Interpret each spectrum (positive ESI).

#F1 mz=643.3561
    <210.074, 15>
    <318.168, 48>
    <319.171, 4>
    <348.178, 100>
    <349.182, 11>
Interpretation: Not annotated. tR 268 s.

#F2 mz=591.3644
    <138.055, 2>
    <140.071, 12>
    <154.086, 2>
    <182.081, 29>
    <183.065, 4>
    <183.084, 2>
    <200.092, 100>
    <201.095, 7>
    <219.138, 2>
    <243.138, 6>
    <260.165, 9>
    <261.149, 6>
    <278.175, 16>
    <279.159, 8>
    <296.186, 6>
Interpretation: Ion formula C32H51N2O8+; adduct and structure open. Confidence 0.98. tR 270 s.
Assigned peaks: 140.071 = C7H10NO2+ | 182.081 = C9H12NO3+ | 183.065 = C9H11O4+ | 200.092 = C9H14NO4+ | 243.138 = C16H19O2+ | 260.165 = C16H22NO2+ | 261.149 = C16H21O3+ | 278.175 = C16H24NO3+ | 279.159 = C16H23O4+ | 296.186 = C16H26NO4+

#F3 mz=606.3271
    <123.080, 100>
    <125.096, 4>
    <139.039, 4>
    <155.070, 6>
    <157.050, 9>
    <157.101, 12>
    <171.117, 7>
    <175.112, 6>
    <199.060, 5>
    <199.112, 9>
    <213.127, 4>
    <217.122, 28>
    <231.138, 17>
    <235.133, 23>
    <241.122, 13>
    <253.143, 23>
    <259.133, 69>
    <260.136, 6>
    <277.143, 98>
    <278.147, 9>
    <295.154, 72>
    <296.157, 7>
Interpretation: Ion formula C32H48NO10+; adduct and structure open. Another ion of the same compound would help confirm this. Confidence 0.91. tR 292 s.
Assigned peaks: 123.080 = C8H11O+ | 125.096 = C8H13O+ | 139.039 = C7H7O3+ | 155.070 = C8H11O3+ | 157.050 = C7H9O4+ | 157.101 = C12H13+ | 171.117 = C13H15+ | 175.112 = C12H15O+ | 199.060 = C9H11O5+ | 199.112 = C14H15O+ | 213.127 = C15H17O+ | 217.122 = C14H17O2+ | 231.138 = C15H19O2+ | 235.133 = C14H19O3+ | 241.122 = C16H17O2+ | 253.143 = C14H21O4+ | 259.133 = C16H19O3+ | 277.143 = C16H21O4+ | 295.154 = C16H23O5+

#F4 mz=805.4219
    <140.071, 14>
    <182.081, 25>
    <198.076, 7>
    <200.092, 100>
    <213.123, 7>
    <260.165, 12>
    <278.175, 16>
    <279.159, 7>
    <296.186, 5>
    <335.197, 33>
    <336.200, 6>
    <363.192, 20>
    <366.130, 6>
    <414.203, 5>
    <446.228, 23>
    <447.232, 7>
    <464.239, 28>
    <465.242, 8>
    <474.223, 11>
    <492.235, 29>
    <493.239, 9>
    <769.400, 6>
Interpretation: No annotation. tR 271 s.

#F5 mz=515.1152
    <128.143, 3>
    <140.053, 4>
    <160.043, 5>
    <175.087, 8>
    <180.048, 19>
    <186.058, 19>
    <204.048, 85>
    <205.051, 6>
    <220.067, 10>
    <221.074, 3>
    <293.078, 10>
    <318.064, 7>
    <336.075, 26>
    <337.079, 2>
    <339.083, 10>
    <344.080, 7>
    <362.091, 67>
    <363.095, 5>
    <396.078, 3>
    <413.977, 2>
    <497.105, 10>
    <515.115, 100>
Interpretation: Likely formula C21H26N2O9S2 ([M+H]+, ion C21H27N2O9S2+). Confidence 0.97. tR 277 s.
Assigned peaks: 140.053 = C7H10NS+ | 160.043 = C6H10NO2S+ | 175.087 = C10H11N2O+ | 180.048 = C9H10NOS+ | 186.058 = C8H12NO2S+ | 204.048 = C11H10NOS+ | 220.067 = C11H12N2OS+• | 318.064 = C12H16NO7S+ | 336.075 = C12H18NO8S+ | 339.083 = C15H19N2O3S2+ | 344.080 = C14H18NO7S+ | 362.091 = C14H20NO8S+ | 497.105 = C21H25N2O8S2+ (loss of H2O) | 515.115 = precursor

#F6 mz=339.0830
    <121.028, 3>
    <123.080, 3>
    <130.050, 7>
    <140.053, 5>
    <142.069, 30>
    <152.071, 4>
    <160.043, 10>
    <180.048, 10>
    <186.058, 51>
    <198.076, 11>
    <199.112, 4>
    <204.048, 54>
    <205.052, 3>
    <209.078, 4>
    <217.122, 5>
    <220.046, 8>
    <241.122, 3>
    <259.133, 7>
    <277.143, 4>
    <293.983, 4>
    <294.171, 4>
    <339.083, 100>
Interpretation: Likely formula C15H18N2O3S2 ([M+H]+, ion C15H19N2O3S2+). Confidence 0.96. tR 284 s.
Assigned peaks: 121.028 = C7H5O2+ | 123.080 = C8H11O+ | 130.050 = C5H8NO3+ | 140.053 = C7H10NS+ | 142.069 = C7H12NS+ | 152.071 = C8H10NO2+ | 160.043 = C6H10NO2S+ | 180.048 = C9H10NOS+ | 186.058 = C8H12NO2S+ | 199.112 = C14H15O+ | 204.048 = C11H10NOS+ | 217.122 = C14H17O2+ | 220.046 = C8H14NO2S2+ | 339.083 = precursor

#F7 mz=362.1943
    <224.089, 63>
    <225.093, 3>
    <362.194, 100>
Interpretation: Ion formula C18H29NNaO5+; adduct and structure open. Another ion of the same compound would help confirm this. Confidence 0.97. tR 286 s.
Assigned peaks: 224.089 = C9H15NNaO4+ | 362.194 = precursor

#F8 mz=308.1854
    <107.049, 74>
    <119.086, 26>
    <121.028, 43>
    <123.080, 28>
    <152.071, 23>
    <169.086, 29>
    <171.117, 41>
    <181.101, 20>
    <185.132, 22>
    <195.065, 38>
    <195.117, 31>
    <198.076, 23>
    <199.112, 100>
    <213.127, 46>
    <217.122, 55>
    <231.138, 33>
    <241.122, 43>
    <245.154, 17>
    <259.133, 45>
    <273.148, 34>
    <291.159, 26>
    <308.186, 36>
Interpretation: Ion formula C17H26NO4+; adduct and structure open. Confidence 1.00. tR 262 s.
Assigned peaks: 107.049 = C7H7O+ | 119.086 = C9H11+ | 121.028 = C7H5O2+ | 123.080 = C8H11O+ | 152.071 = C8H10NO2+ | 169.086 = C9H13O3+ | 171.117 = C13H15+ | 181.101 = C14H13+ | 185.132 = C14H17+ | 195.065 = C10H11O4+ | 195.117 = C15H15+ | 198.076 = C9H12NO4+ | 199.112 = C14H15O+ | 213.127 = C15H17O+ (loss of C2H9NO3) | 217.122 = C14H17O2+ (loss of C3H9NO2) | 231.138 = C15H19O2+ (loss of C2H7NO2) | 241.122 = C16H17O2+ (loss of CH9NO2) | 245.154 = C16H21O2+ (loss of CH5NO2) | 259.133 = C16H19O3+ (loss of CH7NO) | 273.148 = C17H21O3+ (loss of H2O + NH3) | 291.159 = C17H23O4+ (loss of NH3) | 308.186 = precursor

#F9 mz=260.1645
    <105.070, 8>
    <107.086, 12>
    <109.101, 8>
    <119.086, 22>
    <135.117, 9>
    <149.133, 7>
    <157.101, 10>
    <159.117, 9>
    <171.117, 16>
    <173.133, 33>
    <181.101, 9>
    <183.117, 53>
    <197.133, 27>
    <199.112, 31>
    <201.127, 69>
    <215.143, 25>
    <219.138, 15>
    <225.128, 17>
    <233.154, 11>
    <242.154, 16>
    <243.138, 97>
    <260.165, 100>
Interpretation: Ion formula C16H22NO2+; adduct and structure open. Confidence 0.99. tR 270 s.
Assigned peaks: 105.070 = C8H9+ | 107.086 = C8H11+ | 109.101 = C8H13+ | 119.086 = C9H11+ | 135.117 = C10H15+ | 149.133 = C11H17+ | 157.101 = C12H13+ | 159.117 = C12H15+ | 171.117 = C13H15+ (loss of C3H7NO2) | 173.133 = C13H17+ (loss of C3H5NO2) | 181.101 = C14H13+ (loss of C2H9NO2) | 183.117 = C14H15+ (loss of C2H7NO2) | 197.133 = C15H17+ (loss of CH5NO2) | 199.112 = C14H15O+ (loss of C2H7NO) | 201.127 = C14H17O+ (loss of C2H5NO) | 215.143 = C15H19O+ (loss of CH3NO) | 219.138 = C14H19O2+ (loss of C2H3N) | 225.128 = C16H17O+ (loss of H2O + NH3) | 233.154 = C15H21O2+ (loss of HCN) | 242.154 = C16H20NO+ (loss of H2O) | 243.138 = C16H19O2+ (loss of NH3) | 260.165 = precursor

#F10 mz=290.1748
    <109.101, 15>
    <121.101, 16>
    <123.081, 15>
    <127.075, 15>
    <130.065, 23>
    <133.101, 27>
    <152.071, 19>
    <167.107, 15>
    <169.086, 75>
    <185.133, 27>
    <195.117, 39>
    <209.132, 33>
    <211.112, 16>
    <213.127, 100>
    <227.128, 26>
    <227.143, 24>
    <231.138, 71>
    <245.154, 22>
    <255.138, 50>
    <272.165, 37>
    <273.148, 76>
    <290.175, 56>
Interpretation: Ion formula C17H24NO3+; adduct and structure open. Confidence 1.00. tR 283 s.
Assigned peaks: 109.101 = C8H13+ | 121.101 = C9H13+ | 123.081 = C8H11O+ | 127.075 = C7H11O2+ | 130.065 = C9H8N+ | 133.101 = C10H13+ | 152.071 = C8H10NO2+ | 167.107 = C10H15O2+ | 169.086 = C9H13O3+ | 185.133 = C14H17+ | 195.117 = C15H15+ (loss of C2H9NO3) | 209.132 = C16H17+ (loss of CH7NO3) | 211.112 = C15H15O+ (loss of C2H9NO2) | 213.127 = C15H17O+ (loss of C2H7NO2) | 227.143 = C16H19O+ (loss of CH5NO2) | 231.138 = C15H19O2+ (loss of C2H5NO) | 245.154 = C16H21O2+ (loss of CH3NO) | 255.138 = C17H19O2+ (loss of H2O + NH3) | 272.165 = C17H22NO2+ (loss of H2O) | 273.148 = C17H21O3+ (loss of NH3) | 290.175 = precursor

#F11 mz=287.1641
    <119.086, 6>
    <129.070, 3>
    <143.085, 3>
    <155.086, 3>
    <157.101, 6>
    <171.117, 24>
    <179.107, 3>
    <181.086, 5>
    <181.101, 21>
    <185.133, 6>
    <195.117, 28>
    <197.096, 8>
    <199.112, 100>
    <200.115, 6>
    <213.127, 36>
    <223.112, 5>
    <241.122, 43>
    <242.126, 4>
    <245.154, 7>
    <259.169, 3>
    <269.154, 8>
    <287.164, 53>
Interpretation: Ion formula C18H23O3+; adduct and structure open. Confidence 1.00. tR 289 s.
Assigned peaks: 119.086 = C9H11+ | 157.101 = C12H13+ | 171.117 = C13H15+ | 181.086 = C10H13O3+ | 181.101 = C14H13+ | 185.133 = C14H17+ | 195.117 = C15H15+ (loss of C3H8O3) | 197.096 = C14H13O+ (loss of C4H10O2) | 199.112 = C14H15O+ (loss of C4H8O2) | 213.127 = C15H17O+ (loss of C3H6O2) | 223.112 = C16H15O+ (loss of C2H8O2) | 241.122 = C16H17O2+ (loss of C2H6O) | 245.154 = C16H21O2+ (loss of C2H2O) | 269.154 = C18H21O2+ (loss of H2O) | 287.164 = precursor

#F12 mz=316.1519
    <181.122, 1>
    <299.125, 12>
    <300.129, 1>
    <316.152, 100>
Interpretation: Ion formula C16H23NNaO4+; adduct and structure open. Confidence 0.95. tR 272 s.
Assigned peaks: 181.122 = C11H17O2+ | 299.125 = C16H20NaO4+ (loss of NH3) | 316.152 = precursor

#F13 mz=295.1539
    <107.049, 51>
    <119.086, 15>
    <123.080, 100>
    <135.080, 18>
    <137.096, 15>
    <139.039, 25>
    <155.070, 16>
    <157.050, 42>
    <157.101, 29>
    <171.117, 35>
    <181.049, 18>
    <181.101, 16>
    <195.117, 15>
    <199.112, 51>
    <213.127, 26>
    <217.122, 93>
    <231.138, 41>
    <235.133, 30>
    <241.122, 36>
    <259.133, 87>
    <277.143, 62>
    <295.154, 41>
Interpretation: Ion formula C16H23O5+; adduct and structure open. Confidence 1.00. tR 292 s.
Assigned peaks: 107.049 = C7H7O+ | 119.086 = C9H11+ | 123.080 = C8H11O+ | 135.080 = C9H11O+ | 137.096 = C9H13O+ | 139.039 = C7H7O3+ | 155.070 = C8H11O3+ | 157.050 = C7H9O4+ | 157.101 = C12H13+ | 171.117 = C13H15+ | 181.049 = C9H9O4+ | 181.101 = C14H13+ | 195.117 = C15H15+ | 199.112 = C14H15O+ (loss of C2H8O4) | 213.127 = C15H17O+ (loss of CH6O4) | 217.122 = C14H17O2+ (loss of C2H6O3) | 231.138 = C15H19O2+ (loss of CH2O2 + H2O) | 235.133 = C14H19O3+ (loss of C2H4O2) | 241.122 = C16H17O2+ (loss of 3 H2O) | 259.133 = C16H19O3+ (loss of 2 H2O) | 277.143 = C16H21O4+ (loss of H2O) | 295.154 = precursor

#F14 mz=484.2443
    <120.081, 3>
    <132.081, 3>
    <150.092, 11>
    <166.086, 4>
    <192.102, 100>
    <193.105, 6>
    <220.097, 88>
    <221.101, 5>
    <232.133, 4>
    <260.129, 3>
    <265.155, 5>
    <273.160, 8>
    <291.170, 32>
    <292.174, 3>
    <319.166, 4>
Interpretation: Likely formula C26H33N3O6 ([M+H]+, ion C26H34N3O6+). Confidence 0.99. tR 274 s.
Assigned peaks: 150.092 = C9H12NO+ | 166.086 = C9H12NO2+ | 192.102 = C11H14NO2+ | 220.097 = C12H14NO3+ | 232.133 = C14H18NO2+ | 265.155 = C14H21N2O3+ | 273.160 = C16H21N2O2+ | 291.170 = C16H23N2O3+

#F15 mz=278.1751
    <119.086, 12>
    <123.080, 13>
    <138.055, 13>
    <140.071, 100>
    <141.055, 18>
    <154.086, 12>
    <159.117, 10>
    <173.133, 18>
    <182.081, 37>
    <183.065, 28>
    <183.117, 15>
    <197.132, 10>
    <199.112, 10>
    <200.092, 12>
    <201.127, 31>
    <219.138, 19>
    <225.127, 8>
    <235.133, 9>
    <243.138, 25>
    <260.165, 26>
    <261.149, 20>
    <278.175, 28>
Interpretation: Ion formula C16H24NO3+; adduct and structure open. Confidence 1.00. tR 269 s.
Assigned peaks: 119.086 = C9H11+ | 123.080 = C8H11O+ | 138.055 = C7H8NO2+ | 140.071 = C7H10NO2+ | 141.055 = C7H9O3+ | 154.086 = C8H12NO2+ | 159.117 = C12H15+ | 173.133 = C13H17+ | 182.081 = C9H12NO3+ (loss of C7H12) | 183.117 = C14H15+ (loss of C2H9NO3) | 197.132 = C15H17+ (loss of CH7NO3) | 199.112 = C14H15O+ (loss of C2H9NO2) | 201.127 = C14H17O+ (loss of C2H7NO2) | 219.138 = C14H19O2+ (loss of C2H5NO) | 225.127 = C16H17O+ (loss of 2 H2O + NH3) | 235.133 = C14H19O3+ (loss of C2H5N) | 243.138 = C16H19O2+ (loss of H2O + NH3) | 260.165 = C16H22NO2+ (loss of H2O) | 261.149 = C16H21O3+ (loss of NH3) | 278.175 = precursor

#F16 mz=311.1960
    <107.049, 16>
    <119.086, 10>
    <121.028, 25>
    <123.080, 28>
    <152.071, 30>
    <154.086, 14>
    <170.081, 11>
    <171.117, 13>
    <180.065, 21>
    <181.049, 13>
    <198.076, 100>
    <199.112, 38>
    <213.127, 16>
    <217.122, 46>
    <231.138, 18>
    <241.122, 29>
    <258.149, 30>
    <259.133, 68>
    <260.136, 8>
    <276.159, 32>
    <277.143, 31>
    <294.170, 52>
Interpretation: Likely formula C16H23NO4 ([M+NH4]+, ion C16H27N2O4+). Confidence 0.99. tR 259 s.
Assigned peaks: 107.049 = C7H7O+ | 119.086 = C9H11+ | 121.028 = C7H5O2+ | 123.080 = C8H11O+ | 152.071 = C8H10NO2+ | 154.086 = C8H12NO2+ | 170.081 = C8H12NO3+ | 171.117 = C13H15+ | 180.065 = C9H10NO3+ | 181.049 = C9H9O4+ | 198.076 = C9H12NO4+ | 199.112 = C14H15O+ | 213.127 = C15H17O+ (loss of CH10N2O3) | 217.122 = C14H17O2+ (loss of C2H10N2O2) | 231.138 = C15H19O2+ (loss of CH8N2O2) | 258.149 = C16H20NO2+ (loss of 2 H2O + NH3) | 276.159 = C16H22NO3+ (loss of H2O + NH3) | 294.170 = C16H24NO4+ (loss of NH3)
Possible structures for C16H23NO4 [M+NH4]+ (probability): Streptimidone, C=CC(C)=CC(C)C(=O)CC(O)CC1CC(=O)NC(=O)C1: 0.10 | C=CC(C)=CC(C)C(=O)C=CCC(CC(N)=O)CC(=O)O: 0.04 | something else: 0.86

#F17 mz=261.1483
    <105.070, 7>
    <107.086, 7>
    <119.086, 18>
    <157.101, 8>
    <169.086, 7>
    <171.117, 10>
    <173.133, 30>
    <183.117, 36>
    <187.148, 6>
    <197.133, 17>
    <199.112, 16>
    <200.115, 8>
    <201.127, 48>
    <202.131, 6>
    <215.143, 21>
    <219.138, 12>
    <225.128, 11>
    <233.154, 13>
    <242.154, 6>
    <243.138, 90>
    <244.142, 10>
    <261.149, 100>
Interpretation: Ion formula C16H21O3+; adduct and structure open. Confidence 0.99. Possibly an in-source product of F15. tR 271 s.
Assigned peaks: 105.070 = C8H9+ | 107.086 = C8H11+ | 119.086 = C9H11+ | 157.101 = C12H13+ | 169.086 = C9H13O3+ (loss of C7H8) | 171.117 = C13H15+ (loss of C3H6O3) | 173.133 = C13H17+ (loss of C3H4O3) | 183.117 = C14H15+ (loss of C2H6O3) | 187.148 = C14H19+ (loss of C2H2O3) | 197.133 = C15H17+ (loss of CH2O2 + H2O) | 199.112 = C14H15O+ (loss of C2H6O2) | 201.127 = C14H17O+ (loss of C2H4O2) | 215.143 = C15H19O+ (loss of CH2O2) | 219.138 = C14H19O2+ (loss of C2H2O) | 225.128 = C16H17O+ (loss of 2 H2O) | 233.154 = C15H21O2+ (loss of CO) | 243.138 = C16H19O2+ (loss of H2O) | 261.149 = precursor

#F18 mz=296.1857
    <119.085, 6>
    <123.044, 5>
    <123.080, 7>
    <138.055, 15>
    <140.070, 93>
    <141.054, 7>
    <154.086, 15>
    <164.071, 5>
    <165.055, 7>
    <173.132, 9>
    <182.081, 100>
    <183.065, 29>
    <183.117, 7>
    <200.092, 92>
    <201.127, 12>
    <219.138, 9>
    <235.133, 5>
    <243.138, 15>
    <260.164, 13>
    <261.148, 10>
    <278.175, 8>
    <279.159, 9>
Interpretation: Ion formula C16H26NO4+; adduct and structure open. Confidence 1.00. tR 269 s.
Assigned peaks: 119.085 = C9H11+ | 123.044 = C7H7O2+ | 123.080 = C8H11O+ | 138.055 = C7H8NO2+ | 140.070 = C7H10NO2+ | 141.054 = C7H9O3+ | 154.086 = C8H12NO2+ | 164.071 = C9H10NO2+ | 165.055 = C9H9O3+ | 173.132 = C13H17+ | 182.081 = C9H12NO3+ | 183.065 = C9H11O4+ | 183.117 = C14H15+ | 200.092 = C9H14NO4+ (loss of C7H12) | 201.127 = C14H17O+ (loss of C2H9NO3) | 219.138 = C14H19O2+ (loss of C2H7NO2) | 235.133 = C14H19O3+ (loss of C2H7NO) | 243.138 = C16H19O2+ (loss of 2 H2O + NH3) | 260.164 = C16H22NO2+ (loss of 2 H2O) | 261.148 = C16H21O3+ (loss of H2O + NH3) | 278.175 = C16H24NO3+ (loss of H2O) | 279.159 = C16H23O4+ (loss of NH3)

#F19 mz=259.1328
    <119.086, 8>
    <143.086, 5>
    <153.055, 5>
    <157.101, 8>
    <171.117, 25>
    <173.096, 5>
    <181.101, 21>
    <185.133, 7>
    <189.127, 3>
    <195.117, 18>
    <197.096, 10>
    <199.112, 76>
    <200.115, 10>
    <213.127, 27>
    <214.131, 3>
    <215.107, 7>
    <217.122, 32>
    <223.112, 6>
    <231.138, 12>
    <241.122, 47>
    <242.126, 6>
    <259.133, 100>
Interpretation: Ion formula C16H19O3+; adduct and structure open. Confidence 1.00. Possibly an in-source product of F16. tR 260 s.
Assigned peaks: 119.086 = C9H11+ | 143.086 = C11H11+ | 153.055 = C8H9O3+ | 157.101 = C12H13+ | 171.117 = C13H15+ (loss of C3H4O3) | 173.096 = C12H13O+ (loss of C4H6O2) | 181.101 = C14H13+ (loss of C2H6O3) | 185.133 = C14H17+ (loss of C2H2O3) | 189.127 = C13H17O+ (loss of C3H2O2) | 195.117 = C15H15+ (loss of CH2O2 + H2O) | 197.096 = C14H13O+ (loss of C2H6O2) | 199.112 = C14H15O+ (loss of C2H4O2) | 213.127 = C15H17O+ (loss of CH2O2) | 215.107 = C14H15O2+ (loss of C2H4O) | 217.122 = C14H17O2+ (loss of C2H2O) | 223.112 = C16H15O+ (loss of 2 H2O) | 231.138 = C15H19O2+ (loss of CO) | 241.122 = C16H17O2+ (loss of H2O) | 259.133 = precursor

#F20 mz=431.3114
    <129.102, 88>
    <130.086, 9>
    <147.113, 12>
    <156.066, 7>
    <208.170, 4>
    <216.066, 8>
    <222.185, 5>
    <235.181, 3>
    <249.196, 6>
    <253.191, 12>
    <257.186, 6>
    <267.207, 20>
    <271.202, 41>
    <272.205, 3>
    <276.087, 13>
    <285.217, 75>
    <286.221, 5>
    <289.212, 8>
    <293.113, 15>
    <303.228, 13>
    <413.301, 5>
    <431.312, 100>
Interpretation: Likely formula C22H42N2O6 ([M+H]+, ion C22H43N2O6+). Likely class: Carboxylic acids and derivatives. Confidence 0.97. tR 286 s.
Assigned peaks: 129.102 = C6H13N2O+ | 130.086 = C6H12NO2+ | 147.113 = C6H15N2O2+ | 156.066 = C7H10NO3+ | 208.170 = C13H22NO+ | 222.185 = C14H24NO+ | 253.191 = C14H25N2O2+ | 257.186 = C13H25N2O3+ | 267.207 = C15H27N2O2+ | 271.202 = C14H27N2O3+ | 285.217 = C15H29N2O3+ | 289.212 = C14H29N2O4+ | 303.228 = C15H31N2O4+ | 413.301 = C22H41N2O5+ (loss of H2O) | 431.312 = precursor

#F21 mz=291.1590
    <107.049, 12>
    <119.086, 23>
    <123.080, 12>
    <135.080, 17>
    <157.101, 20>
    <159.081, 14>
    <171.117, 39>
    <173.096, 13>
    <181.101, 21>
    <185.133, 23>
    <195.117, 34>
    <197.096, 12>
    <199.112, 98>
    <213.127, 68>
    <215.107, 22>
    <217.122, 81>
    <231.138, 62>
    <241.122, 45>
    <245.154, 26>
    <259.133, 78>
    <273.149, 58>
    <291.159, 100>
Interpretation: Ion formula C17H23O4+; adduct and structure open. Confidence 1.00. tR 263 s.
Assigned peaks: 107.049 = C7H7O+ | 119.086 = C9H11+ | 123.080 = C8H11O+ | 135.080 = C9H11O+ | 157.101 = C12H13+ | 159.081 = C11H11O+ | 171.117 = C13H15+ | 173.096 = C12H13O+ | 181.101 = C14H13+ | 185.133 = C14H17+ | 195.117 = C15H15+ (loss of C2H8O4) | 197.096 = C14H13O+ (loss of C3H10O3) | 199.112 = C14H15O+ (loss of C3H8O3) | 213.127 = C15H17O+ (loss of C2H6O3) | 215.107 = C14H15O2+ (loss of C3H8O2) | 217.122 = C14H17O2+ (loss of C3H6O2) | 231.138 = C15H19O2+ (loss of C2H4O2) | 241.122 = C16H17O2+ (loss of CH6O2) | 245.154 = C16H21O2+ (loss of CH2O2) | 259.133 = C16H19O3+ (loss of CH4O) | 273.149 = C17H21O3+ (loss of H2O) | 291.159 = precursor

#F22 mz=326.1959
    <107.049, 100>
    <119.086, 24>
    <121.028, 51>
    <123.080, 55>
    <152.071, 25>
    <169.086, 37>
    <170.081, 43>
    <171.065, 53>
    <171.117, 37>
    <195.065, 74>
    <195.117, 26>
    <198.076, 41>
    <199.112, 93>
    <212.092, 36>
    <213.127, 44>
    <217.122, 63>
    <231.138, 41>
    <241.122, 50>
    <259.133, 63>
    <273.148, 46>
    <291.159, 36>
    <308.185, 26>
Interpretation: Ion formula C17H28NO5+; adduct and structure open. Confidence 1.00. tR 262 s.
Assigned peaks: 107.049 = C7H7O+ | 119.086 = C9H11+ | 121.028 = C7H5O2+ | 123.080 = C8H11O+ | 152.071 = C8H10NO2+ | 169.086 = C9H13O3+ | 170.081 = C8H12NO3+ | 171.065 = C8H11O4+ | 171.117 = C13H15+ | 195.065 = C10H11O4+ | 195.117 = C15H15+ | 198.076 = C9H12NO4+ | 199.112 = C14H15O+ | 212.092 = C10H14NO4+ | 213.127 = C15H17O+ | 217.122 = C14H17O2+ | 231.138 = C15H19O2+ (loss of C2H9NO3) | 241.122 = C16H17O2+ (loss of CH11NO3) | 259.133 = C16H19O3+ (loss of CH9NO2) | 273.148 = C17H21O3+ (loss of 2 H2O + NH3) | 291.159 = C17H23O4+ (loss of H2O + NH3) | 308.185 = C17H26NO4+ (loss of H2O)

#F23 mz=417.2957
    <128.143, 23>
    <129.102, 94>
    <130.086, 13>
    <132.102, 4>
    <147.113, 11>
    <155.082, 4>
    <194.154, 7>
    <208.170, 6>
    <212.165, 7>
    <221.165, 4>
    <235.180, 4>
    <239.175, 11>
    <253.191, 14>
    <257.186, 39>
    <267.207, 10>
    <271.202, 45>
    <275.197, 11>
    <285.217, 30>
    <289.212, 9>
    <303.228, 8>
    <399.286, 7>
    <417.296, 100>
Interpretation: Likely formula C21H40N2O6 ([M+H]+, ion C21H41N2O6+). Confidence 0.98. tR 266 s.
Assigned peaks: 128.143 = C8H18N+ | 129.102 = C6H13N2O+ | 130.086 = C6H12NO2+ | 132.102 = C6H14NO2+ | 147.113 = C6H15N2O2+ | 155.082 = C7H11N2O2+ | 194.154 = C12H20NO+ | 208.170 = C13H22NO+ | 212.165 = C12H22NO2+ | 221.165 = C13H21N2O+ | 239.175 = C13H23N2O2+ | 253.191 = C14H25N2O2+ | 257.186 = C13H25N2O3+ | 267.207 = C15H27N2O2+ | 271.202 = C14H27N2O3+ | 275.197 = C13H27N2O4+ | 285.217 = C15H29N2O3+ | 289.212 = C14H29N2O4+ | 303.228 = C15H31N2O4+ | 399.286 = C21H39N2O5+ (loss of H2O) | 417.296 = precursor

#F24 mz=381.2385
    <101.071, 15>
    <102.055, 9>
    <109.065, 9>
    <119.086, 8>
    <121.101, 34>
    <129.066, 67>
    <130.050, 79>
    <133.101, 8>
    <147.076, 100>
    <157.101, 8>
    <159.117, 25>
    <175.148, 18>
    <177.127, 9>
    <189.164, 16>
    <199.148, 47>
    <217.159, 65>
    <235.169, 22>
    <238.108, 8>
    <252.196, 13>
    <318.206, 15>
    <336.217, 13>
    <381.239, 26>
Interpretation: Likely formula C20H32N2O5 ([M+H]+, ion C20H33N2O5+). Confidence 0.71. tR 272 s.
Assigned peaks: 101.071 = C4H9N2O+ | 102.055 = C4H8NO2+ | 109.065 = C7H9O+ | 119.086 = C9H11+ | 121.101 = C9H13+ | 129.066 = C5H9N2O2+ | 130.050 = C5H8NO3+ | 133.101 = C10H13+ | 147.076 = C5H11N2O3+ | 157.101 = C12H13+ | 159.117 = C12H15+ | 175.148 = C13H19+ | 177.127 = C12H17O+ | 189.164 = C14H21+ | 199.148 = C15H19+ | 217.159 = C15H21O+ | 235.169 = C15H23O2+ | 238.108 = C12H16NO4+ | 252.196 = C15H26NO2+ | 318.206 = C19H28NO3+ (loss of CH5NO2) | 336.217 = C19H30NO4+ (loss of CH3NO) | 381.239 = precursor

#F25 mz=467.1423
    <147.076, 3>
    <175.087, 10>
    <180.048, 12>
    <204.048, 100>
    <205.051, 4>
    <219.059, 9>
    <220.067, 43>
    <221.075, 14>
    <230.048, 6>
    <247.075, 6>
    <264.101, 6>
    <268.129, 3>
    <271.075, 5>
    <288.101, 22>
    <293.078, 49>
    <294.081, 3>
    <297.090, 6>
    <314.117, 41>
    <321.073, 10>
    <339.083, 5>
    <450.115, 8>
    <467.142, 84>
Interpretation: Likely formula C20H26N4O5S2 ([M+H]+, ion C20H27N4O5S2+). Confidence 0.95. tR 275 s.
Assigned peaks: 175.087 = C10H11N2O+ | 180.048 = C9H10NOS+ | 204.048 = C11H10NOS+ | 219.059 = C11H11N2OS+ | 220.067 = C11H12N2OS+• | 221.075 = C11H13N2OS+ | 230.048 = C9H12NO4S+ | 293.078 = C14H17N2OS2+ | 297.090 = C13H17N2O4S+ | 314.117 = C13H20N3O4S+ | 321.073 = C15H17N2O2S2+ | 339.083 = C15H19N2O3S2+ | 450.115 = C20H24N3O5S2+ (loss of NH3) | 467.142 = precursor

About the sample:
Sample origin: Streptomyces sp.
Mass spectrometer: Q Exactive
Study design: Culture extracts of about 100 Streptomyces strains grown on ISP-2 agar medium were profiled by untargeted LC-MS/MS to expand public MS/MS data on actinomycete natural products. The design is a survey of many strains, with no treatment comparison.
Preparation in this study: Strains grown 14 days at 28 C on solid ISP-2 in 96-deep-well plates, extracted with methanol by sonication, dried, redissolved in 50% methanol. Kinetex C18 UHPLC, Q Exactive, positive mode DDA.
Extract: methanol
Medium: ISP-2 agar
Material: culture extract
Time: 14 days
Method: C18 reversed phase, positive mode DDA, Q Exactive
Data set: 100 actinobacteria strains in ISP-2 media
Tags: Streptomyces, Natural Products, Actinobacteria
